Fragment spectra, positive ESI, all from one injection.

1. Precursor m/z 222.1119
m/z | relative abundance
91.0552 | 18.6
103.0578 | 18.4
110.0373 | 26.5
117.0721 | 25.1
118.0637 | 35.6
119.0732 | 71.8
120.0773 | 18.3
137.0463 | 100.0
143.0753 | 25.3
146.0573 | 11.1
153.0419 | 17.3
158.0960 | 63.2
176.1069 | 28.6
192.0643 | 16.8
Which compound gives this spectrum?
Main product ions: 176.1069 C11H14NO+, 158.0960 C11H12N+, 91.0552 C7H7+. Likely formula C12H15NO3 ([M+H]+, ion C12H16NO3+). It comes off at 0.7 min.

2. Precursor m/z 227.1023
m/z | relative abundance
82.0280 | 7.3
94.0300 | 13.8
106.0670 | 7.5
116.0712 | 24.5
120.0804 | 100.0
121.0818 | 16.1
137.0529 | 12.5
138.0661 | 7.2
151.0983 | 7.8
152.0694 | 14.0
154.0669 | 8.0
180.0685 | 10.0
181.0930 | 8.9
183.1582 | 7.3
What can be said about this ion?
Peaks explained: 120.0804 C8H10N+, 116.0712 C5H10NO2+. Ion formula C10H15N2O4+; adduct and structure open. It comes off at 0.8 min.
Candidates, with the chance of each: Porphobilinogen, NCc1[nH]cc(CCC(=O)O)c1CC(=O)O as [M+H]+: 0.07; 2-(carboxyamino)-3-phenylpropanoic acid, O=C(O)NC(Cc1ccccc1)C(=O)O as [M+NH4]+: 0.03; other: 0.90

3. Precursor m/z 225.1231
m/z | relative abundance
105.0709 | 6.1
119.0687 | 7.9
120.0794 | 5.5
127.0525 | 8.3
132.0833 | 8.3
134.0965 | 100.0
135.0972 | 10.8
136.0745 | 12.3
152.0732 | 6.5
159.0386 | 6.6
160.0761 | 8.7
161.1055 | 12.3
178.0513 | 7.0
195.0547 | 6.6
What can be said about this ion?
Peaks explained: 160.0761 C10H10NO+, 134.0965 C9H12N+. Likely formula C11H16N2O3 ([M+H]+, ion C11H17N2O3+). It comes off at 1.1 min.

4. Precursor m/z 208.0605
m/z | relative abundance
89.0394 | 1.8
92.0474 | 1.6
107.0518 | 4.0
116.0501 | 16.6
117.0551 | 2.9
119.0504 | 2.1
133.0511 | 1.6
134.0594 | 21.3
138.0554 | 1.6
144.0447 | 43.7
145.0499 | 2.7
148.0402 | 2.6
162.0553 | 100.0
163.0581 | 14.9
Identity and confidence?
Main product ions: 162.0553 C9H8NO2+, 148.0402 C8H6NO2+, 144.0447 C9H6NO+, 134.0594 C8H8NO+. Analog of 2-oxo-1,2,3,4-tetrahydroquinoline-4-carboxylic acid (O=C1CC(C(=O)O)c2ccccc2N1); mass difference +15.9949, +O. Formula C10H9NO4, [M+H]+. Probably an extra oxygen (hydroxylated or oxidized form); the site is not known. The formula is firmer than the structure. It comes off at 1.3 min.

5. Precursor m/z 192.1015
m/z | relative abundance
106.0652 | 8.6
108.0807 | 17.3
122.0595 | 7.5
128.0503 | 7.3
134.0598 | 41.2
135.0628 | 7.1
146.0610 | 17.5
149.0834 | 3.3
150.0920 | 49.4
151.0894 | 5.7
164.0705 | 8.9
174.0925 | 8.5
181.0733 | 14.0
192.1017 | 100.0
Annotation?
Peaks explained: 164.0705 C9H10NO2+, 150.0920 C9H12NO+, 146.0610 C9H8NO+, 134.0598 C8H8NO+, 108.0807 C7H10N+, 106.0652 C7H8N+. Ion formula C11H14NO2+; adduct and structure open. It comes off at 2.2 min.

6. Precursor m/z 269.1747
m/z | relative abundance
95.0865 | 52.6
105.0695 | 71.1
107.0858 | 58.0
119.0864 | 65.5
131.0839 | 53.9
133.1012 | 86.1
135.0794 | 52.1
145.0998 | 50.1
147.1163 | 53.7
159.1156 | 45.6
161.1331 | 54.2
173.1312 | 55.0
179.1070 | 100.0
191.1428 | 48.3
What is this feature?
Fragments: 179.1070 C11H15O2+, 133.1012 C10H13+, 105.0695 C8H9+. Level 3: related to the [M+H]+ ion of artemisinin, CC1CCC2C(C)C(=O)OC3OC4(C)CCC1C32OO4, with +H2 -O (-13.9793 Da). That gives C15H24O4 ([M+H]+). The formula is firmer than the structure. It comes off at 2.5 min.

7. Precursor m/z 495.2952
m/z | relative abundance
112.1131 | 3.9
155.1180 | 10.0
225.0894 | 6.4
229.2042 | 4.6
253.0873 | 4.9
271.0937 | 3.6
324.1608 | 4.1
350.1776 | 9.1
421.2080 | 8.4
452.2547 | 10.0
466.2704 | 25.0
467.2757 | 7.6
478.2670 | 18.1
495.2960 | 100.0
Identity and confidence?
Fragment formulas: 466.2704 C27H36N3O4+, 155.1180 C8H15N2O+. Likely formula C28H38N4O4 ([M+H]+, ion C28H39N4O4+). It comes off at 2.8 min.
Candidates for C28H38N4O4 [M+H]+, with the chance of each: O=C1CC2NCCCNCCCCN(CCCN1)C(=O)CCc1ccc(O)c(c1)Oc1ccc2cc1 (in silico): 0.14; O=C1CC2NCCCNCCCCN(CCCN1)C(=O)C(Cc1ccc(O)cc1)c1cc2ccc1O (in silico): 0.03; other: 0.83

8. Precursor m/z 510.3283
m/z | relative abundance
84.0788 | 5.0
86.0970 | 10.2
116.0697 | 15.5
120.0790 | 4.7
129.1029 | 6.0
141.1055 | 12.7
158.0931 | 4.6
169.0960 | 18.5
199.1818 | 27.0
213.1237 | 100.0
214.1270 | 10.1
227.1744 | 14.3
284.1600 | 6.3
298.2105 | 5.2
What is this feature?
Assigned ions: 284.1600 C13H22N3O4+, 213.1237 C10H17N2O3+, 158.0931 C6H12N3O2+, 129.1029 C6H13N2O+, 116.0697 C5H10NO2+, 86.0970 C5H12N+. Likely formula C25H43N5O6 ([M+H]+, ion C25H44N5O6+). Class: Polypeptides. It comes off at 3.0 min.

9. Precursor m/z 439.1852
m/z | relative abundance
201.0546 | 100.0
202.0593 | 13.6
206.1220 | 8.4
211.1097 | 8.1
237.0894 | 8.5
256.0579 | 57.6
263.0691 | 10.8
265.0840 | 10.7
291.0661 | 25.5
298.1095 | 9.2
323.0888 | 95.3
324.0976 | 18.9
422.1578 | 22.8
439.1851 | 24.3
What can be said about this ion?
Fragments: 291.0661 C18H11O4+, 201.0546 C12H9O3+. Ion formula C24H27N2O6+; adduct and structure open. It comes off at 3.3 min.

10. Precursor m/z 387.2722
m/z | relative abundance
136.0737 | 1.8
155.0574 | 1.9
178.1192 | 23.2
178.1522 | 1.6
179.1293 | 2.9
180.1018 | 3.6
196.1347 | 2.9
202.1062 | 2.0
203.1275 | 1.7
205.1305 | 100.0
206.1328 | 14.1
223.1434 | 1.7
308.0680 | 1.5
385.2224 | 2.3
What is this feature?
Ion formula C20H36N4NaO2+; adduct and structure open. It comes off at 3.5 min.

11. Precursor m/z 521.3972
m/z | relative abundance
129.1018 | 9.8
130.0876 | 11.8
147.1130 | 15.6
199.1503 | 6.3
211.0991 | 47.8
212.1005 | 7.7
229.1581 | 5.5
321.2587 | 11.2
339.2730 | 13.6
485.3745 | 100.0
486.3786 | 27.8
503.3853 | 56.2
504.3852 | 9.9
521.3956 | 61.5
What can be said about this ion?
Peaks explained: 503.3853 C30H51N2O4+, 485.3745 C30H49N2O3+. Likely formula C30H52N2O5 ([M+H]+, ion C30H53N2O5+). Class: Steroids and steroid derivatives. It comes off at 4.8 min.
Candidates for C30H52N2O5 [M+H]+, with the chance of each: CC(CCC(=O)NC(CCCCN)C(=O)O)C1CCC2C3C(O)CC4CCCCC4(C)C3CC(O)C12C (in silico): 0.14; Lys-DCA, CC(CCC(=O)NC(CCCCN)C(=O)O)C1CCC2C3CCC4CC(O)CCC4(C)C3CC(O)C12C: 0.07; CC(CCC(=O)NCCCCC(N)C(=O)O)C1CCC2C3C(O)CC4CC(O)CCC4(C)C3CCC12C (in silico): 0.05; other: 0.74

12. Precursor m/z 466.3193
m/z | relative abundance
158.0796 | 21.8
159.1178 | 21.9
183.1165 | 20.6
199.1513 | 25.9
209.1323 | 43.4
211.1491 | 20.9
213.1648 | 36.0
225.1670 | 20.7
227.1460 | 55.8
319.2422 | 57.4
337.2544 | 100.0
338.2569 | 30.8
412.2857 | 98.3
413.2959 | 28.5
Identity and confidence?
Fragment formulas: 412.2857 C26H38NO3+, 337.2544 C24H33O+, 319.2422 C24H31+, 209.1323 C16H17+. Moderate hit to glycocholic acid, CC(CCC(O)=NCC(=O)O)C1CCC2C3C(O)CC4CC(O)CCC4(C)C3CC(O)C12C; C26H43NO6 as [M+H]+. The formula is firmer than the structure. Compound class: Lipids and lipid-like molecules > Steroids and steroid derivatives. It comes off at 4.8 min.

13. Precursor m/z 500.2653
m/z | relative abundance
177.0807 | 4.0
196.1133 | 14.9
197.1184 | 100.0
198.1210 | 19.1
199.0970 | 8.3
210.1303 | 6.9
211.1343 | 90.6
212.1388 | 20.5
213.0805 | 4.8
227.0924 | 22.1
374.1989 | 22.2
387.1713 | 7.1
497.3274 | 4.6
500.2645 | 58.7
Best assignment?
Unknown. It comes off at 5.5 min.

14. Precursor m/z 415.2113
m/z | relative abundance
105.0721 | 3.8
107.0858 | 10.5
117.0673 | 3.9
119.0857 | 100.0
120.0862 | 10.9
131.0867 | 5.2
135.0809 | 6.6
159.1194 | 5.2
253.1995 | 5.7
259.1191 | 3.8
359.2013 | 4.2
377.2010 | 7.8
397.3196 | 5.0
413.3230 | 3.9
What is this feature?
Peaks explained: 119.0857 C9H11+, 107.0858 C8H11+. Ion formula C24H31O6+; adduct and structure open. It comes off at 5.7 min.

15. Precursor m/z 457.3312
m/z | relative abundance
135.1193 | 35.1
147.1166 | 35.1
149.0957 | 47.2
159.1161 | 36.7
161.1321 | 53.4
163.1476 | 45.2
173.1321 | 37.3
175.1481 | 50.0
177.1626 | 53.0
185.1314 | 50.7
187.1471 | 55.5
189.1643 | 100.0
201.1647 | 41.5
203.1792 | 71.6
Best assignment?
Fragment formulas: 203.1792 C15H23+, 189.1643 C14H21+, 187.1471 C14H19+, 185.1314 C14H17+, 175.1481 C13H19+, 161.1321 C12H17+. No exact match. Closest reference: Maslinic acid, CC1(C)CCC2(C(=O)O)CCC3(C)C(=CCC4C5(C)CC(O)C(O)C(C)(C)C5CCC43C)C2C1 ([M+H]+ 473.3625), shifted by -16.0313 (-CH4). So [M+H]+ of C29H44O4. The link is tentative. It comes off at 6.6 min.

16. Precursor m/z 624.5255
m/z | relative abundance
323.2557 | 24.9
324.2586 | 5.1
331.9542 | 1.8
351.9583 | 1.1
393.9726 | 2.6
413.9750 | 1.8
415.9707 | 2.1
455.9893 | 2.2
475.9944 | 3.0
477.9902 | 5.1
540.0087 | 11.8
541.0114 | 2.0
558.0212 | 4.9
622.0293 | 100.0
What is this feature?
Unknown. It comes off at 7.2 min.

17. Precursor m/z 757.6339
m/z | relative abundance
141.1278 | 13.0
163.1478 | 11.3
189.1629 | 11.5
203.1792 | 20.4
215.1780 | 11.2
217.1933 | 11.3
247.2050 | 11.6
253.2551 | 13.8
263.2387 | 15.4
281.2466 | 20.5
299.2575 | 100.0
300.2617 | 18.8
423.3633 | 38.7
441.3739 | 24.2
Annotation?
Fragments: 441.3739 C30H49O2+, 423.3633 C30H47O+, 299.2575 C18H35O3+, 281.2466 C18H33O2+. Ion formula C48H85O6+; adduct and structure open. It comes off at 7.3 min.

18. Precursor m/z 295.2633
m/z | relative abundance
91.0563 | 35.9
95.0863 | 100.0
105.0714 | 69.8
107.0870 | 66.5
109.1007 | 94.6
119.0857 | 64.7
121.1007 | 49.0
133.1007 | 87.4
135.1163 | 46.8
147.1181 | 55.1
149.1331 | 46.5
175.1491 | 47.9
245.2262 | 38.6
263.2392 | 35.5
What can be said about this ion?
Ion formula C19H35O2+; adduct and structure open. Class: Fatty Acyls. It comes off at 7.6 min.

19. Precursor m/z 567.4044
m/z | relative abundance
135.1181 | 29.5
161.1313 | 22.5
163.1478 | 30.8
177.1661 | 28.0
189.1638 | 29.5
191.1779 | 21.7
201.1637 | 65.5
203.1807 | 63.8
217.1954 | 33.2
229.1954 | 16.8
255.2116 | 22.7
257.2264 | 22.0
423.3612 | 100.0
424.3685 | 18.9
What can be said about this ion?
Fragments: 423.3612 C30H47O+, 217.1954 C16H25+, 201.1637 C15H21+, 163.1478 C12H19+. Ion formula C36H55O5+; adduct and structure open. Class: Prenol lipids. It comes off at 7.8 min.

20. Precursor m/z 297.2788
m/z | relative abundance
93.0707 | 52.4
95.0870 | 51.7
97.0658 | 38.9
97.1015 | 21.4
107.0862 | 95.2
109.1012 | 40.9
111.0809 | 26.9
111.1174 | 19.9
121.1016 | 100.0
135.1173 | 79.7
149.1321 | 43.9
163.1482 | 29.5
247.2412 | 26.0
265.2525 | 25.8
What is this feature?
Peaks explained: 135.1173 C10H15+, 121.1016 C9H13+, 107.0862 C8H11+, 93.0707 C7H9+. Ion formula C19H37O2+; adduct and structure open. Class: Fatty Acyls. It comes off at 8.0 min.

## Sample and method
Species: Mus musculus
Mass spectrometer: impact
Extract: methanol-water (1:1)
Method: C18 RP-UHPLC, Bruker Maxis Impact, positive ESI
Health: healthy
Material: caecum tissue
Study: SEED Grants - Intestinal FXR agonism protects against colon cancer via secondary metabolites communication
